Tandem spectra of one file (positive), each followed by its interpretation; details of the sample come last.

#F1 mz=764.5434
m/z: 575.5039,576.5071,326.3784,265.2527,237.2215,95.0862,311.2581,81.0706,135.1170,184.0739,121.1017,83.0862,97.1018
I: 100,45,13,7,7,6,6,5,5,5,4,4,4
annotation: C37H67O4+,-,C22H48N+,C18H33O+,C16H29O+,C7H11+,C19H35O3+,C6H9+,C10H15+,-,C9H13+,C6H11+,C7H13+
ID: Level 3: PG 34:2 | C40H75O10P | [M+NH4]+. Only the total of carbons and double bonds is known. Retention 16.0 min.

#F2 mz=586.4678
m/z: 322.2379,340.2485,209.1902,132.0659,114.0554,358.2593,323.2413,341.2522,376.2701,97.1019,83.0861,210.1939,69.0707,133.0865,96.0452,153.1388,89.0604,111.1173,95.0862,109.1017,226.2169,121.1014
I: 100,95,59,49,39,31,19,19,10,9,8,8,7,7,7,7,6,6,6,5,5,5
annotation: C19H32NO3+,C19H34NO4+,C14H25O+,C5H10NO3+,C5H8NO2+,C19H36NO5+,-,-,C19H38NO6+,C7H13+,C6H11+,-,C5H9+,-,C5H6NO+,-,-,C8H15+,C7H11+,C8H13+,C14H28NO+,C9H13+
ID: C33H64NO7+; most likely C33H63NO7 as [M+H]+. No structure assigned. Confidence 0.98. Retention 16.0 min.

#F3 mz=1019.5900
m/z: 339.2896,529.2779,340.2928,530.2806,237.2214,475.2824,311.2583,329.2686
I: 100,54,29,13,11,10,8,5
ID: Unassigned. Retention 16.1 min.

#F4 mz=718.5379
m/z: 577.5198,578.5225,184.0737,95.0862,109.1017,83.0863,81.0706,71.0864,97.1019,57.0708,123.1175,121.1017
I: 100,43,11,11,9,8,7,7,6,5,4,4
annotation: C37H69O4+,-,C5H15NO4P+,C7H11+,C8H13+,C6H11+,C6H9+,C5H11+,C7H13+,C4H9+,C9H15+,C9H13+
ID: Composition C39H77NO8P+; not identified further. Confidence 1.00. Retention 16.1 min.

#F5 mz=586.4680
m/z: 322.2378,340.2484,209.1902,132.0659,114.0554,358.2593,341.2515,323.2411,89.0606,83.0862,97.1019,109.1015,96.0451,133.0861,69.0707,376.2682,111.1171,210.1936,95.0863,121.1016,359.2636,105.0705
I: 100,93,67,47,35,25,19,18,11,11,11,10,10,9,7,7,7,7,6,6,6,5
annotation: C19H32NO3+,C19H34NO4+,C14H25O+,C5H10NO3+,C5H8NO2+,C19H36NO5+,-,-,-,C6H11+,C7H13+,C8H13+,C5H6NO+,-,C5H9+,-,C8H15+,-,C7H11+,C9H13+,-,C8H9+
ID: C33H64NO7+; most likely C33H63NO7 as [M+H]+. No structure assigned. Confidence 0.98. Retention 16.1 min.

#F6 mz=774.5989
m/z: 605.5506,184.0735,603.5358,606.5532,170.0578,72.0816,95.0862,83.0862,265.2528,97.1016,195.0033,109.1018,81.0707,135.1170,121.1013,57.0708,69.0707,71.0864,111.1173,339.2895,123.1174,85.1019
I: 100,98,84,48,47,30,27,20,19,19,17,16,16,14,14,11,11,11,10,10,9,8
annotation: C39H73O4+,C5H15NO4P+,C39H71O4+,-,C4H13NO4P+,C4H10N+,C7H11+,C6H11+,C18H33O+,C7H13+,-,C8H13+,C6H9+,C10H15+,C9H13+,C4H9+,C5H9+,C5H11+,C8H15+,C21H39O3+,C9H15+,C6H13+
ID: PC 35:1, C43H84NO8P, [M+H]+; phosphatidylcholine by its class-specific fragments. Retention 16.2 min.

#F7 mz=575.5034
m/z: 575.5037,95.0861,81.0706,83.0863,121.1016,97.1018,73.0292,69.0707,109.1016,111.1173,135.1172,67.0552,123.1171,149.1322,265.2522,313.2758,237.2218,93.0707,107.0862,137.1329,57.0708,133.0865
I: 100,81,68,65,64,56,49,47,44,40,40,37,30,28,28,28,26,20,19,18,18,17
annotation: C37H67O4+ (precursor),C7H11+,C6H9+,C6H11+,C9H13+,C7H13+,C3H5O2+,C5H9+,C8H13+,C8H15+,C10H15+,C5H7+,C9H15+,C11H17+,C18H33O+,C19H37O3+,C16H29O+,C7H9+,C8H11+,C10H17+,C4H9+,-
ID: Composition C37H67O4+; not identified further. Class: Glycerolipids. Confidence 1.00. Retention 16.2 min.

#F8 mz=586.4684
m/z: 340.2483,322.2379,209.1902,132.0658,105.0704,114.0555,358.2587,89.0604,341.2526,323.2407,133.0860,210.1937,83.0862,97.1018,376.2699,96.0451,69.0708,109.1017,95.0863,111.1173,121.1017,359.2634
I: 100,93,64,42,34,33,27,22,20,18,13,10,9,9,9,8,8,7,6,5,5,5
annotation: C19H34NO4+,C19H32NO3+,C14H25O+,C5H10NO3+,C8H9+,C5H8NO2+,C19H36NO5+,-,-,-,-,-,C6H11+,C7H13+,C19H38NO6+,C5H6NO+,C5H9+,C8H13+,C7H11+,C8H15+,C9H13+,-
ID: C33H64NO7+; most likely C33H63NO7 as [M+H]+. No structure assigned. Confidence 0.98. Retention 16.3 min.

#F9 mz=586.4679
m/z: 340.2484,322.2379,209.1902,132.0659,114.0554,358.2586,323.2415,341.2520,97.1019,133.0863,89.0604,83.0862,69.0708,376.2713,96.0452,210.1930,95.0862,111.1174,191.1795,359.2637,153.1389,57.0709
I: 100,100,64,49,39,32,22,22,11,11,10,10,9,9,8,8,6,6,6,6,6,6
annotation: C19H34NO4+,C19H32NO3+,C14H25O+,C5H10NO3+,C5H8NO2+,C19H36NO5+,-,-,C7H13+,-,-,C6H11+,C5H9+,C19H38NO6+,C5H6NO+,-,C7H11+,C8H15+,C14H23+,-,-,C4H9+
ID: C33H64NO7+; most likely C33H63NO7 as [M+H]+. No structure assigned. Confidence 0.98. Retention 16.4 min.

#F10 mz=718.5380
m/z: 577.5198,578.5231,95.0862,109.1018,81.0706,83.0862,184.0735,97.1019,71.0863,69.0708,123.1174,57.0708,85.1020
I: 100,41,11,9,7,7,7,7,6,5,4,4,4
annotation: C37H69O4+,-,C7H11+,C8H13+,C6H9+,C6H11+,C5H15NO4P+,C7H13+,C5H11+,C5H9+,C9H15+,C4H9+,C6H13+
ID: Composition C39H77NO8P+; not identified further. Class: Glycerophospholipids. Confidence 1.00. Retention 16.4 min.

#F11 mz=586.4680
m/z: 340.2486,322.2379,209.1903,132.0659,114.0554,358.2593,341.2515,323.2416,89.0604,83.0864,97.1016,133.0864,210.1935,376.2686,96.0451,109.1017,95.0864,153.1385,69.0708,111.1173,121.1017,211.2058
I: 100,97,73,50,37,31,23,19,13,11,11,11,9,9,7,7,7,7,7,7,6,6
annotation: C19H34NO4+,C19H32NO3+,C14H25O+,C5H10NO3+,C5H8NO2+,C19H36NO5+,-,-,-,C6H11+,C7H13+,-,-,C19H38NO6+,C5H6NO+,C8H13+,C7H11+,-,C5H9+,C8H15+,C9H13+,C14H27O+
ID: C33H64NO7+; most likely C33H63NO7 as [M+H]+. No structure assigned. Confidence 0.98. Retention 16.5 min.

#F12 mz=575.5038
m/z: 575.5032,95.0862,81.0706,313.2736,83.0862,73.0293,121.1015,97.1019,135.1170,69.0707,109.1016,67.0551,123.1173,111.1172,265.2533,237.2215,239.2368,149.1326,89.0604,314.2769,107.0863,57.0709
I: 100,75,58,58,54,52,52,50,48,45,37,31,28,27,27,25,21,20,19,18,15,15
annotation: C37H67O4+ (precursor),C7H11+,C6H9+,-,C6H11+,C3H5O2+,C9H13+,C7H13+,C10H15+,C5H9+,C8H13+,C5H7+,C9H15+,C8H15+,C18H33O+,C16H29O+,C16H31O+,C11H17+,-,-,C8H11+,C4H9+
ID: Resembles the [M+H-H2O]+ spectrum of DG 34:1 (m/z 577.5190); the precursor differs by -H2. Ion formula C37H67O4+. The scaffold is a hypothesis. Retention 16.5 min.

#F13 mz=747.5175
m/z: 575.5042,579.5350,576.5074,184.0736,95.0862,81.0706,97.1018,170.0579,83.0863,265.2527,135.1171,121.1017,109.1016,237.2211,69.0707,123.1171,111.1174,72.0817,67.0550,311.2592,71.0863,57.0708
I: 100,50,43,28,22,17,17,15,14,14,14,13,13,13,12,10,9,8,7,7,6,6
annotation: C37H67O4+,C37H71O4+,-,C9H12O4+•,C7H11+,C6H9+,C7H13+,C8H10O4+•,C6H11+,C18H33O+,C10H15+,C9H13+,C8H13+,C16H29O+,C5H9+,C9H15+,C8H15+,-,C5H7+,C19H35O3+,C5H11+,C4H9+
ID: C40H76O10P+; most likely C40H75O10P as [M+H]+. No structure assigned. Class: Glycerophospholipids. Confidence 0.96. Retention 16.5 min.

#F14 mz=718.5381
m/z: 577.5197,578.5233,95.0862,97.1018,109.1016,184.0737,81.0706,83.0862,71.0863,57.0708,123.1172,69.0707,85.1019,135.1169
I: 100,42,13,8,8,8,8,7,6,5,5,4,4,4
annotation: C37H69O4+,-,C7H11+,C7H13+,C8H13+,C5H15NO4P+,C6H9+,C6H11+,C5H11+,C4H9+,C9H15+,C5H9+,C6H13+,C10H15+
ID: Composition C39H77NO8P+; not identified further. Confidence 1.00. Retention 16.5 min.

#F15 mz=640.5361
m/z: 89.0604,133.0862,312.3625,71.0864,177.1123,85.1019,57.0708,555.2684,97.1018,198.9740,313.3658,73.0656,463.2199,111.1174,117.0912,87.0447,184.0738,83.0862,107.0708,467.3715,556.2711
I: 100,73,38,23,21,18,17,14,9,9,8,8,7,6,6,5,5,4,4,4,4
annotation: -,-,C21H46N+,C5H11+,-,C6H13+,C4H9+,-,C7H13+,-,-,C4H9O+,-,C8H15+,C6H13O2+,C4H7O2+,-,C6H11+,C4H11O3+,-,-
ID: Composition C34H74NO9+; not identified further. Confidence 0.98. Retention 16.6 min.

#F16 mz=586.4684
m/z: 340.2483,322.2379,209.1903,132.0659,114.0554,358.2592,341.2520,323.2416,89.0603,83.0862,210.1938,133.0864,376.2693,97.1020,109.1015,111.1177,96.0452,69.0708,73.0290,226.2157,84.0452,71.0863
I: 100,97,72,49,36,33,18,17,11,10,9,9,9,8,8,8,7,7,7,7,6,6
annotation: C19H34NO4+,C19H32NO3+,C14H25O+,C5H10NO3+,C5H8NO2+,C19H36NO5+,-,-,-,C6H11+,-,-,C19H38NO6+,C7H13+,C8H13+,C8H15+,C5H6NO+,C5H9+,C3H5O2+,-,C4H6NO+,C5H11+
ID: C33H64NO7+; most likely C33H63NO7 as [M+H]+. No structure assigned. Confidence 0.98. Retention 16.6 min.

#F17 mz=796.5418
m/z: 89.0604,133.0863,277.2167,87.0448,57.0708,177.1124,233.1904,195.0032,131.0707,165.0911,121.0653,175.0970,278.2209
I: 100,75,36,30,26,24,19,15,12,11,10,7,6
annotation: C4H9O2+,C6H13O3+,C18H29O2+,C4H7O2+,C4H9+,C8H17O4+,C16H25O+,-,C6H11O3+,C10H13O2+,C8H9O+,C8H15O4+,-
ID: C40H78NO14+; most likely C40H74O14 as [M+NH4]+. No structure assigned. Confidence 0.97. Retention 16.7 min.
Possible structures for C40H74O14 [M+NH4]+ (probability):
- Triton X-100.13, CC(C)(C)CC(C)(C)c1ccc(OCCOCCOCCOCCOCCOCCOCCOCCOCCOCCOCCOCCOCCO)cc1 0.48
- CCCCCCCCc1ccc(OCCOCCOCCOCCOCCOCCOCCOCCOCCOCCOCCOCCOCCO)cc1 0.15
- none of these 0.37

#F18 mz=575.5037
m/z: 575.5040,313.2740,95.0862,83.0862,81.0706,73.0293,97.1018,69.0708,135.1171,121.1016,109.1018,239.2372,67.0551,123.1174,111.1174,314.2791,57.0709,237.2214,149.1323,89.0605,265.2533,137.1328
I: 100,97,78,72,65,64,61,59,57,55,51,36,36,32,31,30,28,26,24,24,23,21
annotation: C37H67O4+ (precursor),-,C7H11+,C6H11+,C6H9+,C3H5O2+,C7H13+,C5H9+,C10H15+,C9H13+,C8H13+,C16H31O+,C5H7+,C9H15+,C8H15+,-,C4H9+,C16H29O+,C11H17+,-,C18H33O+,C10H17+
ID: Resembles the [M+H-H2O]+ spectrum of DG 34:1 (m/z 577.5190); the precursor differs by -H2. Ion formula C37H67O4+. Treat the relationship as a lead only. Retention 16.7 min.

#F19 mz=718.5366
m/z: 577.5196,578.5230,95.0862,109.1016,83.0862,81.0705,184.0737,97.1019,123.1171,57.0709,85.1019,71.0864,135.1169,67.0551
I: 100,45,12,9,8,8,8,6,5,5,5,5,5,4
annotation: C37H69O4+,-,C7H11+,C8H13+,C6H11+,C6H9+,C5H15NO4P+,C7H13+,C9H15+,C4H9+,C6H13+,C5H11+,C10H15+,C5H7+
ID: Composition C39H77NO8P+; not identified further. Class: Glycerophospholipids. Confidence 1.00. Retention 16.8 min.

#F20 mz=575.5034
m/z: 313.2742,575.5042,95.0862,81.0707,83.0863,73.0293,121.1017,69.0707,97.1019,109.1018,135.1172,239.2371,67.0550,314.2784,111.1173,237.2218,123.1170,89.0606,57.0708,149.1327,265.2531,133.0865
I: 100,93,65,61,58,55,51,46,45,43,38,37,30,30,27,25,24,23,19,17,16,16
annotation: -,C37H67O4+ (precursor),C7H11+,C6H9+,C6H11+,C3H5O2+,C9H13+,C5H9+,C7H13+,C8H13+,C10H15+,C16H31O+,C5H7+,-,C8H15+,C16H29O+,C9H15+,-,C4H9+,C11H17+,C18H33O+,-
ID: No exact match. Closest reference: DG 34:1 ([M+H-H2O]+ 577.5190), shifted by -2.0157 (-H2). Ion formula C37H67O4+. Treat the relationship as a lead only. Retention 16.9 min.

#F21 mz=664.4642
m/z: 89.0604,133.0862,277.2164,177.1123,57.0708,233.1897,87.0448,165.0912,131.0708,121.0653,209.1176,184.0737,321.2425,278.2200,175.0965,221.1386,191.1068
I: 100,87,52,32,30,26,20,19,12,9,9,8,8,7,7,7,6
annotation: C4H9O2+,C6H13O3+,C18H29O2+,C8H17O4+,C4H9+,-,C4H7O2+,C10H13O2+,C6H11O3+,C8H9O+,C12H17O3+,-,C20H33O3+,-,C8H15O4+,C10H21O5+,C12H15O2+
ID: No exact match. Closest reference: Nonoxynol-9, CCCCCCCCCc1ccc(OCCOCCOCCOCCOCCOCCOCCOCCOCCO)cc1 ([M+NH4]+ 634.4525), shifted by +30.0106 (+CH2O). Likely C34H62O11, observed as [M+NH4]+. The formula is firmer than the structure. Retention 16.9 min.

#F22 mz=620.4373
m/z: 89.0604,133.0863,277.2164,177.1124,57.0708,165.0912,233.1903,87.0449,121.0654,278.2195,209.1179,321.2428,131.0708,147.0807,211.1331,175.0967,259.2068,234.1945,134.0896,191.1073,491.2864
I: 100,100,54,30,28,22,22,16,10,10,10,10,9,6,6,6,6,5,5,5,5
annotation: C4H9O2+,C6H13O3+,C18H29O2+,C8H17O4+,C4H9+,C10H13O2+,C16H25O+,C4H7O2+,C8H9O+,-,C12H17O3+,C20H33O3+,C6H11O3+,C10H11O+,C12H19O3+,C8H15O4+,C18H27O+,-,-,C12H15O2+,C24H43O10+
ID: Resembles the [M+NH4]+ spectrum of Nonoxynol-9 (CCCCCCCCCc1ccc(OCCOCCOCCOCCOCCOCCOCCOCCOCCO)cc1, m/z 634.4525); the precursor differs by -CH2. Likely C32H58O10, observed as [M+NH4]+. Likely change: one CH2 fewer (demethylated form or lower homolog). The link is tentative. Retention 17.0 min.

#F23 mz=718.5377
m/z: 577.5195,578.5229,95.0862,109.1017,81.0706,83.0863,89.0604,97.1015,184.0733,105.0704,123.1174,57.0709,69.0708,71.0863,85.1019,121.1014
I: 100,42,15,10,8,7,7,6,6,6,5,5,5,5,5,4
annotation: C37H69O4+,-,C7H11+,C8H13+,C6H9+,C6H11+,-,C7H13+,C5H15NO4P+,C8H9+,C9H15+,C4H9+,C5H9+,C5H11+,C6H13+,C9H13+
ID: Composition C39H77NO8P+; not identified further. Class: Glycerophospholipids. Confidence 1.00. Retention 17.1 min.

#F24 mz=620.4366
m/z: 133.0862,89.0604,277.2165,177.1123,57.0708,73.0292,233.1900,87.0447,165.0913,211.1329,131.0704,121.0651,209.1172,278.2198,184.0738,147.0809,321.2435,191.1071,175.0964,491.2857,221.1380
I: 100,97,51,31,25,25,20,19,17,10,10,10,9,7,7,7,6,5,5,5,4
annotation: C6H13O3+,C4H9O2+,C18H29O2+,C8H17O4+,C4H9+,C3H5O2+,C16H25O+,C4H7O2+,C10H13O2+,C12H19O3+,C6H11O3+,C8H9O+,C12H17O3+,-,-,C10H11O+,C20H33O3+,C12H15O2+,C8H15O4+,C24H43O10+,C10H21O5+
ID: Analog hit: Nonoxynol-9 | CCCCCCCCCc1ccc(OCCOCCOCCOCCOCCOCCOCCOCCOCCO)cc1 | [M+NH4]+ | delta -14.0157 | -CH2. Formula C32H58O10, [M+NH4]+. Most simply one CH2 fewer (demethylated form or lower homolog), position undetermined. The link is tentative. Retention 17.1 min.

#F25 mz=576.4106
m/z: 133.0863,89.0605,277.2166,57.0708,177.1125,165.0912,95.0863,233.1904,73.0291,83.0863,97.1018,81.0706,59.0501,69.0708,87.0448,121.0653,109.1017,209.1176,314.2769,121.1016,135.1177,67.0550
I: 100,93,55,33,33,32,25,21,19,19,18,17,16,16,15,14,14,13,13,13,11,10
annotation: C6H13O3+,C4H9O2+,C18H29O2+,C4H9+,C8H17O4+,C10H13O2+,C7H11+,C16H25O+,C3H5O2+,C6H11+,C7H13+,C6H9+,C3H7O+,C5H9+,C4H7O2+,C8H9O+,C8H13+,C12H17O3+,-,C9H13+,C10H15+,C5H7+
ID: C30H58NO9+; most likely C30H54O9 as [M+NH4]+. No structure assigned. Confidence 0.93. Retention 17.2 min.
Possible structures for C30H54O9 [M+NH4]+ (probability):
- Anapoe-X-114, CC(C)(C)CC(C)(C)c1ccc(OCCOCCOCCOCCOCCOCCOCCOCCO)cc1 0.20
- CCCCCCCCc1ccc(OCCOCCOCCOCCOCCOCCOCCOCCO)cc1 0.07
- none of these 0.73

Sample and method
Source: Nostoc punctiforme
Mass spectrometer: Q Exactive
Preparation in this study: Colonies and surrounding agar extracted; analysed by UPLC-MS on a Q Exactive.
Strain: ATCC 29133 (PCC 73102)
Genotype: pks2 knockout
Extract: colony and surrounding agar
Study: Nostoc punctiforme ATCC 29133
